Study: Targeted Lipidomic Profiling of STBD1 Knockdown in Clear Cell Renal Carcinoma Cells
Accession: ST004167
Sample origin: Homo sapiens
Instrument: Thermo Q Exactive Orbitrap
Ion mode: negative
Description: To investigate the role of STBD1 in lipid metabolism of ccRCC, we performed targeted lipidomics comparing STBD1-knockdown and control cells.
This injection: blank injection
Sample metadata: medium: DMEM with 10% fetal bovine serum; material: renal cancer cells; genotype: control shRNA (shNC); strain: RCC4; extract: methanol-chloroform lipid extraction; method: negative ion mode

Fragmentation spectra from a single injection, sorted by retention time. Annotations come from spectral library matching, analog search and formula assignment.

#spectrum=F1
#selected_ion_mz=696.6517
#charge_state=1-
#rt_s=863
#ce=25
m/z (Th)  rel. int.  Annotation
650.6457  1.00  C42H84NO3- loss of CH2O2
392.3897  0.14  C26H50NO-
618.6253  0.04
602.6243  0.03
367.3576  0.03  C24H47O2-
349.3486  0.02
408.3843  0.02  C26H50NO2-
//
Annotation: [M+HCOO]- of C42H85NO3. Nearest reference: Cer 42:0;O2; the fit is partial.

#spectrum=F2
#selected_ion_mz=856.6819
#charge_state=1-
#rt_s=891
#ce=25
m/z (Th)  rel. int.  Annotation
281.2488  1.00  C18H33O2-
395.3909  0.28
856.6811  0.13  C49H95NO8P- (precursor)
309.2806  0.08  C20H37O2-
592.4306  0.06
519.4272  0.06
79.0849  0.05
558.4322  0.05
174.1053  0.05
77.0079  0.05
//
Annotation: [M-H]- of PE 44:1, C49H96NO8P. Estimated probability 0.97.

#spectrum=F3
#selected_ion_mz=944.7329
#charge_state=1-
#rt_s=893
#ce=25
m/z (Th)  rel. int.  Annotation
281.2484  1.00  C18H33O2-
395.3882  0.42  C26H51O2-
884.7051  0.31
680.6477  0.09
265.9555  0.08
643.8972  0.08
401.2672  0.07  C18H42O7P-
616.0732  0.07
289.3141  0.06
//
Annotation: Ion C53H103NO10P-, likely [M+HCOO]- of C52H102NO8P; structure open. Likely class: Glycerophospholipids. Estimated probability 0.98.

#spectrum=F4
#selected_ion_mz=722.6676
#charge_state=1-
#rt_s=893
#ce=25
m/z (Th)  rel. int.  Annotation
676.6600  1.00  C44H86NO3- loss of CH2O2
420.4211  0.18  C28H54NO-
532.1118  0.11
496.7603  0.11
84.0740  0.10
//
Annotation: The ion is C45H88NO5-. Estimated probability 0.96.

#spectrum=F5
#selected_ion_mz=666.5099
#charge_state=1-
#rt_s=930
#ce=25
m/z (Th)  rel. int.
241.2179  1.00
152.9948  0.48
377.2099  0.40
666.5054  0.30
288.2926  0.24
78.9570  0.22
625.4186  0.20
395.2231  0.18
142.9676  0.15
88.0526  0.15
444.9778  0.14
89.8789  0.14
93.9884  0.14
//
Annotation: Not annotated.

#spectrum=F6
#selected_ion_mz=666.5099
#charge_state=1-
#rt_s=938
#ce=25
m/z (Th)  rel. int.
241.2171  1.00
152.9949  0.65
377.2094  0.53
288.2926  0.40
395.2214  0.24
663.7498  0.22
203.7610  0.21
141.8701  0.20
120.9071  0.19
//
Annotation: Not annotated.

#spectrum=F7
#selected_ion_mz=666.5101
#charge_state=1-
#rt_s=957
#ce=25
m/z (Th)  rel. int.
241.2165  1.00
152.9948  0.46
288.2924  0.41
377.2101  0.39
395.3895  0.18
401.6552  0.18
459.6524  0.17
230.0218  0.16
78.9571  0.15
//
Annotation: No annotation.

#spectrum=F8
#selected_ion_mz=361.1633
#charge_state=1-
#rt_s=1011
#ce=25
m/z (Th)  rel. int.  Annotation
236.1054  1.00  C13H16O4-•
221.1544  0.47  C14H21O2- loss of C4H5NaO4
293.1764  0.41  C17H25O4- loss of CHNaO2
361.1624  0.11  C18H26NaO6- (precursor)
//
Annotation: Ion C18H26NaO6-, likely [M-H+HCOONa]- of C17H26O4; structure open. This ion alone may not settle the call. Estimated probability 0.92.

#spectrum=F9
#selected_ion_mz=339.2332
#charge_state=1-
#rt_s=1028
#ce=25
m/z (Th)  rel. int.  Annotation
339.2327  1.00  C23H31O2- (precursor)
163.1121  0.30  C11H15O- loss of C12H16O
238.2490  0.09
163.1259  0.09
//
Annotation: Ion C23H31O2-, likely [M-H]- of C23H32O2; structure open. Likely class: Benzene and substituted derivatives. Estimated probability 0.92.
Candidates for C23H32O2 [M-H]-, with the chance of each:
2,2`-Methylenebis(6-tert-butyl-p-cresol), Cc1cc(Cc2cc(C)cc(C(C)(C)C)c2O)c(O)c(C(C)(C)C)c1 44%
Cc1ccc(Cc2ccc(C)c(C(C)(C)C)c2O)c(O)c1C(C)(C)C 7%
Cc1cc(O)c(C(C)(C)C)cc1Cc1cc(C(C)(C)C)c(O)cc1C 4%
something else 45%

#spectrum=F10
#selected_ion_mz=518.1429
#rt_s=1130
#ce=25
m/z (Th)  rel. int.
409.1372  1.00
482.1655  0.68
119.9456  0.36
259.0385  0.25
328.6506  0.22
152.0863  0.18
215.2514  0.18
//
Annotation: No confident match or formula.

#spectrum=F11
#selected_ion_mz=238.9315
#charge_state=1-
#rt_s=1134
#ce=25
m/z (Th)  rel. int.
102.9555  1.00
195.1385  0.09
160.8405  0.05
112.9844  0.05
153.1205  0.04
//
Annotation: No annotation.

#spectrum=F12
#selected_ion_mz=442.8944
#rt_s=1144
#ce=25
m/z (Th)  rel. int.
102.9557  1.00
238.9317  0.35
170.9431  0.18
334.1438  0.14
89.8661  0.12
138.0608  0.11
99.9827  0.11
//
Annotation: No annotation.

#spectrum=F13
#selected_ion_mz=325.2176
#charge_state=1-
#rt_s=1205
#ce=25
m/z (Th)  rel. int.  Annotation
325.2174  1.00  C22H29O2- (precursor)
163.1124  0.08  C11H15O- loss of C11H14O
149.0966  0.06  C10H13O- loss of C12H16O
265.1490  0.04
107.0478  0.03
91.8906  0.02
//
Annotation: Ion C22H29O2-, likely [M-H]- of C22H30O2; structure open. Estimated probability 0.92.

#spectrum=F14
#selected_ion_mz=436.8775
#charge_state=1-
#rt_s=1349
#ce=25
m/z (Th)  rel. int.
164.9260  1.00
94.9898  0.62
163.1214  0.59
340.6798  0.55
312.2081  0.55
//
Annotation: Unassigned.

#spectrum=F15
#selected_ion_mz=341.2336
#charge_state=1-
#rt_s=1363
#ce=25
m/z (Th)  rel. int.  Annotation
297.2426  1.00  C18H33O3- loss of CO2
334.7668  0.21
303.1099  0.21
78.1130  0.18
//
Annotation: The ion is C19H33O5-. Estimated probability 0.94.
